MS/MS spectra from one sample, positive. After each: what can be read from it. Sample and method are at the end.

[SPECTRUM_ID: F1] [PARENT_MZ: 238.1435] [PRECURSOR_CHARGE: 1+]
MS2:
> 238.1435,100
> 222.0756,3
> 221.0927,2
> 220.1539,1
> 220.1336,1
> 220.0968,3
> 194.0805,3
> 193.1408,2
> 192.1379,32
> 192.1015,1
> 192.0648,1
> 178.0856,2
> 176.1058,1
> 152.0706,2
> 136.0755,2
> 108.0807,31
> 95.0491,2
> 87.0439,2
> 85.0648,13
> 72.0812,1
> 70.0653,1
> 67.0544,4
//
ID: Ion C13H20NO3+, likely [M+H]+ of C13H19NO3; structure open. Elutes at 0.5 min.
Assigned peaks: 67.0544 C5H7+; 70.0653 C4H8N+; 85.0648 C5H9O+; 87.0439 C4H7O2+; 95.0491 C6H7O+; 108.0807 C7H10N+; 136.0755 C8H10NO+; 152.0706 C8H10NO2+ loss of C5H10O; 178.0856 C10H12NO2+ loss of C3H8O; 192.1015 C11H14NO2+ loss of C2H6O; 192.1379 C12H18NO+ loss of CH2O2; 194.0805 C10H12NO3+ loss of C3H8; 220.1336 C13H18NO2+ loss of H2O; 238.1435 C13H20NO3+ precursor

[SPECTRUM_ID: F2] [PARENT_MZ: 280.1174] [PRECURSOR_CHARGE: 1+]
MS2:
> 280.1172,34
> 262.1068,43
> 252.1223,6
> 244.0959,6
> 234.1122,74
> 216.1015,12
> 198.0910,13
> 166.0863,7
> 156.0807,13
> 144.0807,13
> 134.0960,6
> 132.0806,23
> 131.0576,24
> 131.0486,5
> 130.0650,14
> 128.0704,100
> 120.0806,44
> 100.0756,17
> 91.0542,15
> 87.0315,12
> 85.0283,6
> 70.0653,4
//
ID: Ion formula C14H18NO5+; adduct and structure open. Elutes at 0.5 min.
Assigned peaks: 70.0653 C4H8N+; 85.0283 C4H5O2+; 91.0542 C7H7+; 100.0756 C5H10NO+; 120.0806 C8H10N+; 128.0704 C6H10NO2+; 130.0650 C9H8N+; 131.0486 C9H7O+; 132.0806 C9H10N+; 134.0960 C9H12N+; 144.0807 C10H10N+; 156.0807 C11H10N+; 166.0863 C9H12NO2+; 198.0910 C13H12NO+ loss of CH6O4; 216.1015 C13H14NO2+ loss of CH2O2 + H2O; 234.1122 C13H16NO3+ loss of CH2O2; 244.0959 C14H14NO3+ loss of 2 H2O; 252.1223 C13H18NO4+ loss of CO; 262.1068 C14H16NO4+ loss of H2O; 280.1172 C14H18NO5+ precursor

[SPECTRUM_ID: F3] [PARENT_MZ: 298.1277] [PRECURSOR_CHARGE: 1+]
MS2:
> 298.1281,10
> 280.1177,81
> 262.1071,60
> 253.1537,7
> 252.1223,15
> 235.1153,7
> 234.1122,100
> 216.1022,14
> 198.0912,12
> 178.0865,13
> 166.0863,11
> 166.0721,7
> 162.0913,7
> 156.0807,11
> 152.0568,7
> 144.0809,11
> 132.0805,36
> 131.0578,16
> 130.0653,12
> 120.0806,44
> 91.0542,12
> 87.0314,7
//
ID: Level 3: related to the [M+H]+ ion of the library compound, O=CC(NC(Cc1ccccc1)C(=O)O)C(O)C(O)C(O)CO, with -CH2O (-30.0106 Da). Likely C14H19NO6, observed as [M+H]+. The link is tentative. Elutes at 0.5 min.
Assigned peaks: 91.0542 C7H7+; 120.0806 C8H10N+; 130.0653 C9H8N+; 132.0805 C9H10N+; 144.0809 C10H10N+; 156.0807 C11H10N+; 162.0913 C10H12NO+; 166.0863 C9H12NO2+; 178.0865 C10H12NO2+; 198.0912 C13H12NO+; 216.1022 C13H14NO2+ loss of CH6O4; 234.1122 C13H16NO3+ loss of CH2O2 + H2O; 252.1223 C13H18NO4+ loss of CH2O2; 262.1071 C14H16NO4+ loss of 2 H2O; 280.1177 C14H18NO5+ loss of H2O; 298.1281 C14H20NO6+ precursor

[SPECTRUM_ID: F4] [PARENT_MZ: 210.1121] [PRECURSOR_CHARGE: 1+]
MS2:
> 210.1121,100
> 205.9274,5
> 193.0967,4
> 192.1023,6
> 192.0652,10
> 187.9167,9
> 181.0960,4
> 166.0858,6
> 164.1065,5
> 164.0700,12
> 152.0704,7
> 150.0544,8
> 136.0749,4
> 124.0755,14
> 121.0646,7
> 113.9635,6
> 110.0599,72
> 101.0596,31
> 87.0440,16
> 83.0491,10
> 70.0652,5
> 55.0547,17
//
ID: Ion formula C11H16NO3+; adduct and structure open. Elutes at 0.5 min.
Assigned peaks: 55.0547 C4H7+; 70.0652 C4H8N+; 83.0491 C5H7O+; 87.0440 C4H7O2+; 101.0596 C5H9O2+; 110.0599 C6H8NO+; 121.0646 C8H9O+ loss of C3H7NO2; 124.0755 C7H10NO+ loss of C4H6O2; 136.0749 C8H10NO+ loss of C3H6O2; 150.0544 C8H8NO2+ loss of C3H8O; 152.0704 C8H10NO2+ loss of C3H6O; 164.0700 C9H10NO2+ loss of C2H6O; 164.1065 C10H14NO+ loss of CH2O2; 166.0858 C9H12NO2+ loss of C2H4O; 192.1023 C11H14NO2+ loss of H2O; 210.1121 C11H16NO3+ precursor

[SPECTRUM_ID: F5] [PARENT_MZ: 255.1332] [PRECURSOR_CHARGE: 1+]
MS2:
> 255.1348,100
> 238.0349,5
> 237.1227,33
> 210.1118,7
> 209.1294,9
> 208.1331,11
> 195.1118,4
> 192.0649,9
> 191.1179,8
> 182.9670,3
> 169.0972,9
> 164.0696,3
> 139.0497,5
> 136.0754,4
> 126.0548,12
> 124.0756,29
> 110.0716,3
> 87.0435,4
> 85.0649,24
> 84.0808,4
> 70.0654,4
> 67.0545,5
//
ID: Tentative composition C12H19N2O4+. Elutes at 0.5 min.
Assigned peaks: 67.0545 C5H7+; 70.0654 C4H8N+; 84.0808 C5H10N+; 85.0649 C5H9O+; 87.0435 C4H7O2+; 124.0756 C7H10NO+; 126.0548 C6H8NO2+; 136.0754 C8H10NO+; 139.0497 C6H7N2O2+; 164.0696 C9H10NO2+ loss of C3H9NO2; 169.0972 C8H13N2O2+ loss of C4H6O2; 191.1179 C11H15N2O+ loss of CH2O2 + H2O; 192.0649 C10H10NO3+ loss of C2H9NO; 195.1118 C10H15N2O2+ loss of C2H4O2; 210.1118 C11H16NO3+ loss of CH3NO; 237.1227 C12H17N2O3+ loss of H2O; 255.1348 C12H19N2O4+ precursor

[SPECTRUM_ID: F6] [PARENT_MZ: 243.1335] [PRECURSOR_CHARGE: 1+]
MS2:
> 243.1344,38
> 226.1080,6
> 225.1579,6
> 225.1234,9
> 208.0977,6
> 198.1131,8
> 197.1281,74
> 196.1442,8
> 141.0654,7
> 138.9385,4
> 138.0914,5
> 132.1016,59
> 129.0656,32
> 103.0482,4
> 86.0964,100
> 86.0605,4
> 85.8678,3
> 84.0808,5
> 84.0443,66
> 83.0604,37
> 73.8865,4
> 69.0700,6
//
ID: Ion formula C11H19N2O4+; adduct and structure open. Likely class: Carboxylic acids and derivatives. Elutes at 0.6 min.
Assigned peaks: 69.0700 C5H9+; 83.0604 C4H7N2+; 84.0443 C4H6NO+; 84.0808 C5H10N+; 86.0964 C5H12N+; 129.0656 C5H9N2O2+; 132.1016 C6H14NO2+; 138.0914 C8H12NO+; 141.0654 C6H9N2O2+; 197.1281 C10H17N2O2+ loss of CH2O2; 198.1131 C10H16NO3+ loss of CH3NO; 225.1234 C11H17N2O3+ loss of H2O; 226.1080 C11H16NO4+ loss of NH3; 243.1344 C11H19N2O4+ precursor

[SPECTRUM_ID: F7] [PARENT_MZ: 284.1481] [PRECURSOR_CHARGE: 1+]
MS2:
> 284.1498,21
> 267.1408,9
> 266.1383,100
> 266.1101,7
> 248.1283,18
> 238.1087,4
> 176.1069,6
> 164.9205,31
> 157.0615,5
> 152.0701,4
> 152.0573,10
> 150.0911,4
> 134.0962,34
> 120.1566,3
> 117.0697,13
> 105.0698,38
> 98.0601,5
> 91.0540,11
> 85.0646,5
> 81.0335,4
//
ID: Ion C14H22NO5+, likely [M+H]+ of C14H21NO5; structure open. Elutes at 0.6 min.
Assigned peaks: 85.0646 C5H9O+; 91.0540 C7H7+; 98.0601 C5H8NO+; 105.0698 C8H9+; 117.0697 C9H9+; 134.0962 C9H12N+; 150.0911 C9H12NO+; 176.1069 C11H14NO+; 248.1283 C14H18NO3+ loss of 2 H2O; 266.1383 C14H20NO4+ loss of H2O; 284.1498 C14H22NO5+ precursor
Chance of each structure for C14H21NO5 [M+H]+: 3,4,5,6-tetrahydroxy-2-(2-phenylethylamino)hexanal, O=CC(NCCc1ccccc1)C(O)C(O)C(O)CO, p=14%; OCC1OC(O)(CNCCc2ccccc2)C(O)C1O (in silico), p=5%; OC1COC(O)(CNCCc2ccccc2)C(O)C1O (in silico), p=5%; OCC1(O)OC(CNCCc2ccccc2)C(O)C1O, p=3%; none of these, p=73%

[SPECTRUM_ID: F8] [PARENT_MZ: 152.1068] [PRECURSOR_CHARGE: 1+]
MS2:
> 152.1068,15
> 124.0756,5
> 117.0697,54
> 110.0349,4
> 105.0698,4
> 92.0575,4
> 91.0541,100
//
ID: Ion formula C9H14NO+; adduct and structure open. Likely class: Benzene and substituted derivatives. Elutes at 0.6 min.
Assigned peaks: 91.0541 C7H7+ loss of C2H7NO; 117.0697 C9H9+ loss of H2O + NH3; 124.0756 C7H10NO+ loss of C2H4; 152.1068 C9H14NO+ precursor

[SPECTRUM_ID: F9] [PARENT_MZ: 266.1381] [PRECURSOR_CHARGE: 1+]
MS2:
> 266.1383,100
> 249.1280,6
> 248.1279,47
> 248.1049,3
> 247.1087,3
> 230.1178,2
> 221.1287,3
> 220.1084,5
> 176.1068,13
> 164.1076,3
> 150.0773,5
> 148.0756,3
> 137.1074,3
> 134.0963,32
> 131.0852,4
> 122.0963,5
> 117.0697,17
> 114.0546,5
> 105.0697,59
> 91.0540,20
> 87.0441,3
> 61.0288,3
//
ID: Ion formula C14H20NO4+; adduct and structure open. Elutes at 0.6 min.
Assigned peaks: 61.0288 C2H5O2+; 87.0441 C4H7O2+; 91.0540 C7H7+; 105.0697 C8H9+; 114.0546 C5H8NO2+; 117.0697 C9H9+; 122.0963 C8H12N+; 131.0852 C10H11+; 134.0963 C9H12N+; 148.0756 C9H10NO+; 164.1076 C10H14NO+; 176.1068 C11H14NO+ loss of C3H6O3; 230.1178 C14H16NO2+ loss of 2 H2O; 248.1279 C14H18NO3+ loss of H2O; 266.1383 C14H20NO4+ precursor

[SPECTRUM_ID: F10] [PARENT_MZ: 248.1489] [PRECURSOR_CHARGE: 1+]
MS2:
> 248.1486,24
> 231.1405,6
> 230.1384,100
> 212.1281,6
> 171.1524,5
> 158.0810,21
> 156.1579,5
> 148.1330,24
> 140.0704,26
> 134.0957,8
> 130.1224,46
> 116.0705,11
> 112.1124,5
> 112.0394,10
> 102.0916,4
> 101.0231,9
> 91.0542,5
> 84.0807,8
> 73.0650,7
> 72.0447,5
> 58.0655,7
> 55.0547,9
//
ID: Ion C11H22NO5+, likely [M+H]+ of C11H21NO5; structure open. Likely class: Fatty Acyls. Elutes at 0.6 min.
Assigned peaks: 55.0547 C4H7+; 58.0655 C3H8N+; 72.0447 C3H6NO+; 73.0650 C4H9O+; 84.0807 C5H10N+; 91.0542 C7H7+; 101.0231 C4H5O3+; 102.0916 C5H12NO+; 112.0394 C5H6NO2+; 112.1124 C7H14N+; 116.0705 C5H10NO2+; 130.1224 C7H16NO+; 134.0957 C9H12N+; 148.1330 C7H18NO2+; 158.0810 C7H12NO3+ loss of C4H10O2; 212.1281 C11H18NO3+ loss of 2 H2O; 230.1384 C11H20NO4+ loss of H2O; 248.1486 C11H22NO5+ precursor
Chance of each structure for C11H21NO5 [M+H]+: O=C(O)CCC(=O)N(CCCO)CCCCO (in silico), p=19%; none of these, p=81%

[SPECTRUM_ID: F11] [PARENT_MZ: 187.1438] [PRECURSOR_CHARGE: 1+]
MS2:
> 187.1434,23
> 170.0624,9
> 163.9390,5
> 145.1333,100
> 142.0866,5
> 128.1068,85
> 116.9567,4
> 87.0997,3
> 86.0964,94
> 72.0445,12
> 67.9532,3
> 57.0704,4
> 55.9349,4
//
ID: C9H18N2O2, seen as [M+H]+; assigned to N-(5-acetamidopentyl)acetamide, CC(=O)NCCCCCNC(C)=O. Likely class: Carboxylic acids and derivatives. Elutes at 0.7 min.
Assigned peaks: 57.0704 C4H9+; 72.0445 C3H6NO+; 86.0964 C5H12N+; 128.1068 C7H14NO+ loss of C2H5NO; 142.0866 C7H12NO2+ loss of C2H7N; 145.1333 C7H17N2O+ loss of C2H2O; 187.1434 C9H19N2O2+ precursor
Chance of each structure for C9H18N2O2 [M+H]+: N-(5-acetamidopentyl)acetamide, CC(=O)NCCCCCNC(C)=O, p=99%; none of these, p=1%

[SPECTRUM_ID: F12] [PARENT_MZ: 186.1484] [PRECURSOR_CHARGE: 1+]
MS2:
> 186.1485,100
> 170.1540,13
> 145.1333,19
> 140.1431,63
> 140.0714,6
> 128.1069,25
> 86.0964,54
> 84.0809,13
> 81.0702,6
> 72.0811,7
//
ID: Ion C10H20NO2+, likely [M+H]+ of C10H19NO2; structure open. Likely class: Carboxylic acids and derivatives. Elutes at 0.7 min.
Assigned peaks: 72.0811 C4H10N+; 81.0702 C6H9+; 84.0809 C5H10N+; 86.0964 C5H12N+; 128.1069 C7H14NO+ loss of C3H6O; 140.1431 C9H18N+ loss of CH2O2; 186.1485 C10H20NO2+ precursor

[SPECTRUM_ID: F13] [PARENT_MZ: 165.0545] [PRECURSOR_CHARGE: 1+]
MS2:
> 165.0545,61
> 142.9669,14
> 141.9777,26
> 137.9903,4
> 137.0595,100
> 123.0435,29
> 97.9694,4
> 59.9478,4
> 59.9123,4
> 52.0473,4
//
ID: Ion formula C9H9O3+; adduct and structure open. Elutes at 1.1 min.
Assigned peaks: 123.0435 C7H7O2+ loss of C2H2O; 137.0595 C8H9O2+ loss of CO; 165.0545 C9H9O3+ precursor

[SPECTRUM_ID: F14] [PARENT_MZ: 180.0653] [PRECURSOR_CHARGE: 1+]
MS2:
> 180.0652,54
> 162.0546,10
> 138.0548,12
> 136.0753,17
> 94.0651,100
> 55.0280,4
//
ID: C9H9NO3, seen as [M+H]+; assigned to 4-Acetamidobenzoic acid, CC(=O)Nc1ccc(C(=O)O)cc1. Likely class: Benzene and substituted derivatives. Elutes at 2.0 min.
Assigned peaks: 94.0651 C6H8N+ loss of C3H2O3; 136.0753 C8H10NO+ loss of CO2; 138.0548 C7H8NO2+ loss of C2H2O; 162.0546 C9H8NO2+ loss of H2O; 180.0652 C9H10NO3+ precursor
Chance of each structure for C9H9NO3 [M+H]+: 4-Acetamidobenzoic acid, CC(=O)Nc1ccc(C(=O)O)cc1, p=91%; none of these, p=9%

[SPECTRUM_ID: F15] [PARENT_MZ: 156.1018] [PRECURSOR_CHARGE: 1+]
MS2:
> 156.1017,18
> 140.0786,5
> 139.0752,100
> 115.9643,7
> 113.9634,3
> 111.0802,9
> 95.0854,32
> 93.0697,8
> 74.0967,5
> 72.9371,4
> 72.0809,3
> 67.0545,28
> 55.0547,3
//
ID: Ion formula C8H14NO2+; adduct and structure open. Elutes at 2.0 min.
Assigned peaks: 67.0545 C5H7+ loss of C3H7NO2; 74.0967 C4H12N+ loss of C4H2O2; 93.0697 C7H9+ loss of CH5NO2; 95.0854 C7H11+ loss of CH3NO2; 111.0802 C7H11O+ loss of CH3NO; 139.0752 C8H11O2+ loss of NH3; 156.1017 C8H14NO2+ precursor

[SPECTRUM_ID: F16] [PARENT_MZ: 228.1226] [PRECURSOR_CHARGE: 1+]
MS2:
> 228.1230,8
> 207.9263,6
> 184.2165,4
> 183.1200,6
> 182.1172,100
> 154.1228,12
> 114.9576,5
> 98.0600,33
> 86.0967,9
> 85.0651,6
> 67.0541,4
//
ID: Ion C11H18NO4+, likely [M+H]+ of C11H17NO4; structure open. Likely class: Carboxylic acids and derivatives. Elutes at 2.1 min.
Assigned peaks: 67.0541 C5H7+; 85.0651 C5H9O+; 86.0967 C5H12N+; 98.0600 C5H8NO+; 154.1228 C9H16NO+ loss of C2H2O3; 182.1172 C10H16NO2+ loss of CH2O2; 228.1230 C11H18NO4+ precursor

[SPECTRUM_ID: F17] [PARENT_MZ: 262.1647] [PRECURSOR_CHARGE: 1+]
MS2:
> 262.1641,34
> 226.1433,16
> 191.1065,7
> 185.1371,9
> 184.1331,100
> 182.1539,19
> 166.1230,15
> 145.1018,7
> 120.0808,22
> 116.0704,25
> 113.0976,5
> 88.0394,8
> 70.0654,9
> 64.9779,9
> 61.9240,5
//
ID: Ion C12H24NO5+, likely [M+H]+ of C12H23NO5; structure open. Elutes at 2.1 min.
Assigned peaks: 70.0654 C4H8N+; 88.0394 C3H6NO2+; 116.0704 C5H10NO2+; 120.0808 C8H10N+; 145.1018 C11H13+; 166.1230 C10H16NO+ loss of C2H8O4; 182.1539 C11H20NO+ loss of CH4O4; 184.1331 C10H18NO2+ loss of C2H6O3; 191.1065 C12H15O2+ loss of H9NO3; 226.1433 C12H20NO3+ loss of 2 H2O; 262.1641 C12H24NO5+ precursor

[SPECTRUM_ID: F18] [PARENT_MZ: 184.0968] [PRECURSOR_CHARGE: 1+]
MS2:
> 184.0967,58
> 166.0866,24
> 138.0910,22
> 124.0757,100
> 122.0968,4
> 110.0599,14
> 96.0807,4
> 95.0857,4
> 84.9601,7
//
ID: Ion C9H14NO3+, likely [M+H]+ of C9H13NO3; structure open. Elutes at 2.4 min.
Assigned peaks: 110.0599 C6H8NO+ loss of C3H6O2; 122.0968 C8H12N+ loss of CH2O3; 124.0757 C7H10NO+ loss of C2H4O2; 138.0910 C8H12NO+ loss of CH2O2; 166.0866 C9H12NO2+ loss of H2O; 184.0967 C9H14NO3+ precursor
Chance of each structure for C9H13NO3 [M+H]+: CC1(C)OC(=O)C2C(=O)NCCC21, p=7%; O=C(O)CC12CCCN1C(=O)CC2 (in silico), p=4%; none of these, p=89%

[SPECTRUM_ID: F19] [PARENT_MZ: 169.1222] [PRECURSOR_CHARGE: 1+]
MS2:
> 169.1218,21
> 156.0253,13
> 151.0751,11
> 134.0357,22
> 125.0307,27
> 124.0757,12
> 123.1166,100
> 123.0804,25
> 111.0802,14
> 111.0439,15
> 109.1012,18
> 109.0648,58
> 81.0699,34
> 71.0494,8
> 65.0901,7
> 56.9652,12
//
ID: Ion C10H17O2+, likely [M+H]+ of C10H16O2; structure open. Elutes at 2.4 min.
Assigned peaks: 71.0494 C4H7O+ loss of C6H10O; 81.0699 C6H9+ loss of C4H8O2; 109.0648 C7H9O+ loss of C3H8O; 109.1012 C8H13+ loss of C2H4O2; 111.0439 C6H7O2+ loss of C4H10; 111.0802 C7H11O+ loss of C3H6O; 123.0804 C8H11O+ loss of C2H6O; 123.1166 C9H15+ loss of CH2O2; 169.1218 C10H17O2+ precursor
Chance of each structure for C10H16O2 [M+H]+: Geranic acid, CC(C)=CCCC(C)=CC(=O)O, p=16%; 6-hydroxy-2,3,4,4-tetramethylcyclohex-2-en-1-one, CC1=C(C)C(C)(C)CC(O)C1=O, p=3%; none of these, p=81%

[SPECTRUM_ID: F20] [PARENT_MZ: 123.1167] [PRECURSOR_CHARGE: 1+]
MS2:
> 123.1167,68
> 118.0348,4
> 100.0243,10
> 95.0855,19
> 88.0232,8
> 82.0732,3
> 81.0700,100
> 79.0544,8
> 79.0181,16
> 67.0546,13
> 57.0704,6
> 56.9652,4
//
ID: Ion formula C9H15+; adduct and structure open. Elutes at 2.4 min.
Assigned peaks: 57.0704 C4H9+ loss of C5H6; 67.0546 C5H7+ loss of C4H8; 79.0544 C6H7+ loss of C3H8; 81.0700 C6H9+ loss of C3H6; 95.0855 C7H11+ loss of C2H4; 123.1167 C9H15+ precursor

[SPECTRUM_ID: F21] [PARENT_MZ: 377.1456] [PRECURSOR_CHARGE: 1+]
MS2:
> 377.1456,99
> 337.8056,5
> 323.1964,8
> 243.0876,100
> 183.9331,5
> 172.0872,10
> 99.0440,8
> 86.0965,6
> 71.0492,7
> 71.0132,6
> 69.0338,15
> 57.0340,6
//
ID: C17H20N4O6, [M+H]+: Riboflavin or an isomer (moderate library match). Cc1cc2nc3c(=O)[nH]c(=O)nc-3n(CC(O)C(O)C(O)CO)c2cc1C. Compound class: Organoheterocyclic compounds / Pteridines and derivatives. Elutes at 2.5 min.
Assigned peaks: 57.0340 C3H5O+; 69.0338 C4H5O+; 71.0132 C3H3O2+; 71.0492 C4H7O+; 99.0440 C5H7O2+; 172.0872 C10H10N3+; 243.0876 C12H11N4O2+; 377.1456 C17H21N4O6+ precursor

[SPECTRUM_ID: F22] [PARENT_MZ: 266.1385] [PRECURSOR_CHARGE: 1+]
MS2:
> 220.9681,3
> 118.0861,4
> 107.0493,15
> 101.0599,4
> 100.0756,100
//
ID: Ion formula C14H20NO4+; adduct and structure open. Elutes at 2.5 min.
Assigned peaks: 100.0756 C5H10NO+; 107.0493 C7H7O+

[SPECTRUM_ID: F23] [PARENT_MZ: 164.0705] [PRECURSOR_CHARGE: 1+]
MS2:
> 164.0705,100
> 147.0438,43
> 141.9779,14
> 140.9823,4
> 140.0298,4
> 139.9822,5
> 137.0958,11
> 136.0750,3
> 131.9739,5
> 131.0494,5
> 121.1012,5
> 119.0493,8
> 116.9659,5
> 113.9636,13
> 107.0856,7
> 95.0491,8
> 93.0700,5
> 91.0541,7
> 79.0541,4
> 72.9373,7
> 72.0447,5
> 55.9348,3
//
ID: Ion formula C9H10NO2+; adduct and structure open. Elutes at 2.5 min.
Assigned peaks: 72.0447 C3H6NO+ loss of C6H4O; 79.0541 C6H7+ loss of C3H3NO2; 91.0541 C7H7+ loss of C2H3NO2; 93.0700 C7H9+ loss of C2HNO2; 95.0491 C6H7O+ loss of C3H3NO; 119.0493 C8H7O+ loss of CH3NO; 136.0750 C8H10NO+ loss of CO; 147.0438 C9H7O2+ loss of NH3; 164.0705 C9H10NO2+ precursor
Chance of each structure: Tyrosine, NC(Cc1ccc(O)cc1)C(=O)O as [M+H-H2O]+, p=21%; 3-(4-hydroxyphenyl)prop-2-enamide, NC(=O)C=Cc1ccc(O)cc1 as [M+H]+, p=6%; none of these, p=73%

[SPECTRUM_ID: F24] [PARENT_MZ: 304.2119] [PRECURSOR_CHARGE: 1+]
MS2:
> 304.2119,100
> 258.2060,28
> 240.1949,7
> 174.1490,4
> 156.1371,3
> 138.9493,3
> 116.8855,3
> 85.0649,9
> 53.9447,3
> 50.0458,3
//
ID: Ion C15H30NO5+, likely [M+H]+ of C15H29NO5; structure open. Elutes at 2.5 min.
Assigned peaks: 85.0649 C5H9O+; 174.1490 C9H20NO2+; 240.1949 C14H26NO2+ loss of CH2O2 + H2O; 258.2060 C14H28NO3+ loss of CH2O2; 304.2119 C15H30NO5+ precursor

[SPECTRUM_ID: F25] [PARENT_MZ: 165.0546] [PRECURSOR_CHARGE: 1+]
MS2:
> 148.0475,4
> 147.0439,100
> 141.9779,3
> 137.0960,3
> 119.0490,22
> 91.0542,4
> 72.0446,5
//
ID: Ion formula C9H9O3+; adduct and structure open. Likely class: Cinnamic acids and derivatives. Elutes at 2.5 min.
Assigned peaks: 119.0490 C8H7O+ loss of CH2O2; 147.0439 C9H7O2+ loss of H2O

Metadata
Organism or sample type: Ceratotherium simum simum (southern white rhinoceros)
Mass spectrometer: Q Exactive
Preparation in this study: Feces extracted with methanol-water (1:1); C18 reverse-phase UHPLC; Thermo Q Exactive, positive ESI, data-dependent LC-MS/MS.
Extract: methanol-water (1:1)
Sex: female
Method: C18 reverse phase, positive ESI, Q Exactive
Setting: zoo
Latitude and longitude as deposited: 32.88 N, 117.23 W
Health: healthy
Material: feces
Data set: SD Zoo - Rhino fecal samples 2019
Tags: Rhino, fecal
Accession: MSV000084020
